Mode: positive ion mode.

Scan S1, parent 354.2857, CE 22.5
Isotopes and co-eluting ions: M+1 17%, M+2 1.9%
1) 59.0494;68 "C3H7O+"
2) 87.0441;52 "C4H7O2+"
3) 101.0964;33
4) 103.0754;999 "C5H11O2+"
5) 119.0698;52 "C5H11O3+"
6) 163.1338;37
7) 175.1329;93 "C9H19O3+"
8) 256.8909;35
9) 272.8621;69
10) 274.9018;34
Assignment: C17H40NO6+; most likely C17H36O6 as [M+NH4]+. No structure assigned. Likely class: Organooxygen compounds. (p = 0.92). tR 10 s.
Candidates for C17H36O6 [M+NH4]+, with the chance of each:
- CCCCOCCOCCOCOCCOCCOCCCC (24%)
- something else (76%)

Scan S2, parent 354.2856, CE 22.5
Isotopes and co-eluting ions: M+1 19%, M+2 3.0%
1) 59.0495;70 "C3H7O+"
2) 87.0440;37
3) 101.0961;35
4) 103.0754;999 "C5H11O2+"
5) 119.0703;41 "C5H11O3+"
6) 163.1327;33
7) 175.1327;95 "C9H19O3+"
8) 256.8899;31
9) 272.8628;84
10) 274.9007;31
Assignment: C17H40NO6+; most likely C17H36O6 as [M+NH4]+. No structure assigned. Likely class: Organooxygen compounds. (p = 0.92). tR 18 s.
Candidates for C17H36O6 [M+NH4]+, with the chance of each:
- CCCCOCCOCCOCOCCOCCOCCCC (24%)
- something else (76%)

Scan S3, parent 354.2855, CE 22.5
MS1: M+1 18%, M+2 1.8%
1) 59.0493;63 "C3H7O+"
2) 87.0441;51 "C4H7O2+"
3) 103.0754;999 "C5H11O2+"
4) 119.0704;42 "C5H11O3+"
5) 163.1325;26
6) 175.1326;80 "C9H19O3+"
7) 256.8902;28
8) 272.8612;58
9) 274.9005;28
Assignment: C17H40NO6+; most likely C17H36O6 as [M+NH4]+. No structure assigned. Likely class: Organooxygen compounds. (p = 0.92). tR 26 s.
Candidates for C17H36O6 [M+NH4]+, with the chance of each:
- CCCCOCCOCCOCOCCOCCOCCCC (24%)
- something else (76%)

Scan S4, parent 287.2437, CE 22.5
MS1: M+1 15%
1) 100.0757;235 "C5H10NO+"
2) 169.9858;68
3) 171.1491;999 "C9H19N2O+"
4) 269.2333;110 "C14H29N4O+"
5) 287.2439;612 "C14H31N4O2+ (precursor)"
Assignment: C14H31N4O2+; most likely C14H30N4O2 as [M+H]+. No structure assigned. (p = 0.93). tR 39 s.
Candidates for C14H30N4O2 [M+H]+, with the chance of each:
- N1,N12-Diacetylspermine, CC(=O)NCCCNCCCCNCCCNC(C)=O (46%)
- something else (54%)

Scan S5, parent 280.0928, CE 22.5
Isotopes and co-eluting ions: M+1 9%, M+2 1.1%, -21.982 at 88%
1) 86.0964;82 "C5H12N+"
2) 104.1070;575 "C5H14NO+"
3) 149.0234;177
4) 150.0267;190
5) 221.0184;945 "C5H11NaO6P+"
6) 280.0918;999 "C8H20NNaO6P+ (precursor)"
Assignment: Ion formula C8H20NNaO6P+; adduct and structure open. Likely class: Glycerophospholipids. (p = 1.00). tR 47 s.

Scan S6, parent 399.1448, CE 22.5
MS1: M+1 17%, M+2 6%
1) 97.0283;80 "C5H5O2+"
2) 102.0548;179 "C4H8NO2+"
3) 136.0618;227 "C5H6N5+"
4) 158.9221;86
5) 180.9040;214
6) 250.0933;999 "C10H12N5O3+"
7) 264.0886;68
8) 282.8510;131
9) 298.0962;160 "C11H16N5O3S+"
10) 300.8628;98
Assignment: Level 3: C15H23N6O5S | [M]+ | S-adenosyl-L-methionine or isomer | C[S+](CCC(N)C(=O)O)CC1OC(n2cnc3c(N)ncnc32)C(O)C1O. Compound class: 5-deoxyribonucleosides. tR 53 s.

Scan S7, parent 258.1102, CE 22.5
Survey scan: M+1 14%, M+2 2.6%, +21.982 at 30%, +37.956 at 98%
1) 104.1070;999 "C5H14NO+"
2) 184.0741;27
3) 258.1106;719 "C8H21NO6P+ (precursor)"
Assignment: Ion formula C8H21NO6P+; adduct and structure open. Likely class: Glycerophospholipids. (p = 0.99). tR 53 s.

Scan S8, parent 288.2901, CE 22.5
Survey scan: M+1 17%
1) 55.9143;9
2) 86.9072;9
3) 106.0862;49 "C4H12NO2+"
4) 170.2162;9
5) 209.8022;10
6) 229.1306;9
7) 288.2894;999 "C17H38NO2+ (precursor)"
Assignment: Ion formula C17H38NO2+; adduct and structure open. (p = 0.93). tR 57 s.
Candidates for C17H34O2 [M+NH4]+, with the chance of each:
- Methyl hexadecanoate, CCCCCCCCCCCCCCCC(=O)OC (30%)
- FA 17:0, CCCCCCCCCCCCCCCCC(=O)O (12%)
- something else (58%)

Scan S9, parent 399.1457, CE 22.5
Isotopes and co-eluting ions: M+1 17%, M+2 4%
1) 97.0283;85 "C5H5O2+"
2) 102.0549;188 "C4H8NO2+ from *CCC(N)C(=O)O"
3) 136.0618;255 "C5H6N5+ protonated adenine"
4) 158.9221;37
5) 180.9038;120
6) 250.0932;999 "C10H12N5O3+ from *CC1OC(n2cnc3c(N)ncnc32)C(O)C1O"
7) 264.0900;54
8) 282.8520;88
9) 298.0963;208 "C11H16N5O3S+"
10) 300.8623;99
Assignment: C15H23N6O5S, seen as [M]+. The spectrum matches S-adenosyl-L-methionine, C[S+](CCC(N)C(=O)O)CC1OC(n2cnc3c(N)ncnc32)C(O)C1O (MSI level 2). Isomers are not excluded. Class: Nucleosides, nucleotides, and analogues > 5-deoxyribonucleosides. tR 68 s.

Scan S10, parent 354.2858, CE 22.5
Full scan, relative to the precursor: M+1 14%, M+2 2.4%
1) 59.0494;57 "C3H7O+"
2) 87.0440;52 "C4H7O2+"
3) 101.0963;36
4) 103.0753;999 "C5H11O2+"
5) 119.0702;37
6) 163.1324;32
7) 175.1327;98 "C9H19O3+"
Assignment: C17H40NO6+; most likely C17H36O6 as [M+NH4]+. No structure assigned. Likely class: Organooxygen compounds. (p = 0.94). tR 72 s.
Candidates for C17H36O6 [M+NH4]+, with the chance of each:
- CCCCOCCOCCOCOCCOCCOCCCC (28%)
- something else (72%)

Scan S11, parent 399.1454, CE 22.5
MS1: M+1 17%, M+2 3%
1) 97.0285;88 "C5H5O2+"
2) 102.0551;195 "C4H8NO2+"
3) 136.0619;264 "C5H6N5+"
4) 158.9221;98
5) 180.9039;233
6) 250.0933;999 "C10H12N5O3+"
7) 264.0903;60
8) 282.8522;136
9) 298.0968;248 "C11H16N5O3S+"
10) 300.8620;162
Assignment: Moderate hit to S-adenosyl-L-methionine, c1nc(N)c2ncn(C3OC(C[S+](C)CCC(N)C(=O)O)C(O)C3O)c2n1; C15H23N6O5S as [M]+. The formula is firmer than the structure. Belongs to 5-deoxyribonucleosides. tR 76 s.

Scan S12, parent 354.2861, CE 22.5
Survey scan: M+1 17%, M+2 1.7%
1) 59.0494;69 "C3H7O+"
2) 87.0444;35
3) 88.1120;294
4) 101.0963;29
5) 103.0754;999 "C5H11O2+"
6) 119.0708;35
7) 163.1341;34
8) 175.1330;82 "C9H19O3+"
Assignment: Ion formula C17H40NO6+; adduct and structure open. Likely class: Organooxygen compounds. (p = 0.99). tR 80 s.

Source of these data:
Source: Homo sapiens
Acquired on: Thermo Q Exactive Orbitrap
Treatment: desaturase inhibitor
Strain: HepG2
Time: 24 h
Material: HepG2 cells
Method: Reversed phase; Acquity CSH C18 (100 x 2.1mm, 1.7um)
Dataset: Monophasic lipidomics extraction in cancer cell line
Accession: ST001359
